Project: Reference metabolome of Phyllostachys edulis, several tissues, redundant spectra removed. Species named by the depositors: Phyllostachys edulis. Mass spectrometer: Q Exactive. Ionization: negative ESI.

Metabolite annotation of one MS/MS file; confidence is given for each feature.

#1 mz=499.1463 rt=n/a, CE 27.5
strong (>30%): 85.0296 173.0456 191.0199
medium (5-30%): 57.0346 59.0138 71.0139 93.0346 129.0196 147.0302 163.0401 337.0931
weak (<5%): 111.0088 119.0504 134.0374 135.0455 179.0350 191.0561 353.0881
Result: Ion C22H27O13-, likely [M-H]- of C22H28O13; structure open. Confidence 0.94.
Peak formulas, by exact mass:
m/z 57.0346 C3H5O-
m/z 59.0138 C2H3O2-
m/z 71.0139 C3H3O2-
m/z 85.0296 C4H5O2-
m/z 93.0346 C6H5O-
m/z 119.0504 C8H7O-
m/z 129.0196 C5H5O4-
m/z 135.0455 C8H7O2-
m/z 147.0302 C5H7O5-
m/z 163.0401 C9H7O3-
m/z 173.0456 C7H9O5-
m/z 179.0350 C9H7O4-
m/z 191.0199 C6H7O7-
m/z 191.0561 C7H11O6-
m/z 337.0931 C16H17O8-
m/z 353.0881 C16H17O9-

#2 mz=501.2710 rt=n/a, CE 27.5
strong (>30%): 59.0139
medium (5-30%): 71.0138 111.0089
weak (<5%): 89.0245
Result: Formula C25H42O10 ([M-H]-), rings plus double bonds: 5. No structure assigned.
Peak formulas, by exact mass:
m/z 59.0139 C2H3O2-
m/z 71.0138 C3H3O2-
m/z 89.0245 C3H5O3-
m/z 111.0089 C5H3O3-

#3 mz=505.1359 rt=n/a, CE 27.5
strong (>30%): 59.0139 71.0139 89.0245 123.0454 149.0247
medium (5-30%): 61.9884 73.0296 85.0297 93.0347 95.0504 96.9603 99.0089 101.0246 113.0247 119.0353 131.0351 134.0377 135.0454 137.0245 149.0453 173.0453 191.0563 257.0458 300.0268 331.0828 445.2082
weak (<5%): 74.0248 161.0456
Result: Best formula C24H26O12 as [M-H]-; not identified further.
Peak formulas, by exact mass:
m/z 59.0139 C2H3O2-
m/z 71.0139 C3H3O2-
m/z 73.0296 C3H5O2-
m/z 85.0297 C4H5O2-
m/z 89.0245 C3H5O3-
m/z 93.0347 C6H5O-
m/z 95.0504 C6H7O-
m/z 99.0089 C4H3O3-
m/z 101.0246 C4H5O3-
m/z 113.0247 C5H5O3-
m/z 119.0353 C4H7O4-
m/z 123.0454 C7H7O2-
m/z 131.0351 C5H7O4-
m/z 135.0454 C8H7O2-
m/z 137.0245 C7H5O3-
m/z 149.0247 C8H5O3-
m/z 149.0453 C5H9O5-
m/z 161.0456 C6H9O5-
m/z 173.0453 C7H9O5-
m/z 191.0563 C7H11O6-
m/z 257.0458 C14H9O5-
m/z 331.0828 C17H15O7-

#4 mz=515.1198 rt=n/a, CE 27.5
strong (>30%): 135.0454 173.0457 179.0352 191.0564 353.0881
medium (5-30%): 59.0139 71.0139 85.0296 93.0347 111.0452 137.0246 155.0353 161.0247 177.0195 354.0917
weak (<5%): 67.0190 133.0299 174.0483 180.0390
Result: 3,4-di-O-caffeoylquinic acid, C25H24O12, [M-H]-, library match (level 2). SMILES O=C(C=Cc1ccc(O)c(O)c1)OC1CC(O)(C(=O)O)CC(O)C1OC(=O)C=Cc1ccc(O)c(O)c1.
Peak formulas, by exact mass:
m/z 59.0139 C2H3O2- acetate or sugar cross-ring ion
m/z 67.0190 C4H3O-
m/z 71.0139 C3H3O2-
m/z 85.0296 C4H5O2-
m/z 93.0347 C6H5O-
m/z 111.0452 C6H7O2-
m/z 133.0299 C8H5O2- (*C=Cc1ccc(O)c(O)c1)
m/z 135.0454 C8H7O2- (*C=Cc1ccc(O)c(O)c1)
m/z 137.0246 C7H5O3-
m/z 155.0353 C7H7O4-
m/z 161.0247 C9H5O3- (*C(=O)C=Cc1ccc(O)c(O)c1)
m/z 173.0457 C7H9O5-
m/z 179.0352 C9H7O4- caffeate
m/z 191.0564 C7H11O6- quinate
m/z 353.0881 C16H17O9-

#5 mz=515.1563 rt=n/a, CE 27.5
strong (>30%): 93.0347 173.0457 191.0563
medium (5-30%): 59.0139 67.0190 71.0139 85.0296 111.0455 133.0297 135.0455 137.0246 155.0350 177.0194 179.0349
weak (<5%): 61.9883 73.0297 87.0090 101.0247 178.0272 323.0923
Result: Ion C26H27O11-, likely [M-H]- of C26H28O11; structure open. Confidence 0.99.
Peak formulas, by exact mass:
m/z 59.0139 C2H3O2-
m/z 67.0190 C4H3O-
m/z 71.0139 C3H3O2-
m/z 85.0296 C4H5O2-
m/z 87.0090 C3H3O3-
m/z 93.0347 C6H5O-
m/z 111.0455 C6H7O2-
m/z 133.0297 C8H5O2-
m/z 135.0455 C8H7O2-
m/z 137.0246 C7H5O3-
m/z 155.0350 C7H7O4-
m/z 173.0457 C7H9O5-
m/z 177.0194 C9H5O4-
m/z 179.0349 C9H7O4-
m/z 191.0563 C7H11O6-

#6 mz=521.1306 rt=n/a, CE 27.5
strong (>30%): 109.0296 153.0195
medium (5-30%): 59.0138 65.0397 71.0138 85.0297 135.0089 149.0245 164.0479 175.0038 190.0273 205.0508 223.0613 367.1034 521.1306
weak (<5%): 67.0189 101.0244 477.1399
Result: Ion C24H25O13-, likely [M-H]- of C24H26O13; structure open. Confidence 1.00.
Peak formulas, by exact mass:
m/z 59.0138 C2H3O2-
m/z 65.0397 C5H5-
m/z 71.0138 C3H3O2-
m/z 85.0297 C4H5O2-
m/z 109.0296 C6H5O2-
m/z 149.0245 C8H5O3-
m/z 153.0195 C7H5O4-
m/z 190.0273 C10H6O4-•
m/z 205.0508 C11H9O4-
m/z 223.0613 C11H11O5-
m/z 367.1034 C17H19O9-
m/z 521.1306 precursor

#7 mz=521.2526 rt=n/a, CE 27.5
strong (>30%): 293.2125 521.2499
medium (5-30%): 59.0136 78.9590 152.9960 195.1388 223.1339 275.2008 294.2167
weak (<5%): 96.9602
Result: No annotation.

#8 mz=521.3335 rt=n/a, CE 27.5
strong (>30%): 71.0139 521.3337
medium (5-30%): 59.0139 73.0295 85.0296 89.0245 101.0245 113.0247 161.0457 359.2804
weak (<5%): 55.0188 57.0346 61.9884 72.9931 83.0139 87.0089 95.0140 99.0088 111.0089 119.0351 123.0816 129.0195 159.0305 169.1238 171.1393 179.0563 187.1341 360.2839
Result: Ion formula C26H49O10-; adduct and structure open. Confidence 0.98.
Peak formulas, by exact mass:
m/z 55.0188 C3H3O-
m/z 57.0346 C3H5O-
m/z 59.0139 C2H3O2-
m/z 71.0139 C3H3O2-
m/z 72.9931 C2HO3-
m/z 73.0295 C3H5O2-
m/z 83.0139 C4H3O2-
m/z 85.0296 C4H5O2-
m/z 87.0089 C3H3O3-
m/z 89.0245 C3H5O3-
m/z 95.0140 C5H3O2-
m/z 99.0088 C4H3O3-
m/z 101.0245 C4H5O3-
m/z 111.0089 C5H3O3-
m/z 113.0247 C5H5O3-
m/z 119.0351 C4H7O4-
m/z 123.0816 C8H11O-
m/z 159.0305 C6H7O5-
m/z 161.0457 C6H9O5-
m/z 187.1341 C10H19O3-
m/z 359.2804 C20H39O5-
m/z 521.3337 precursor
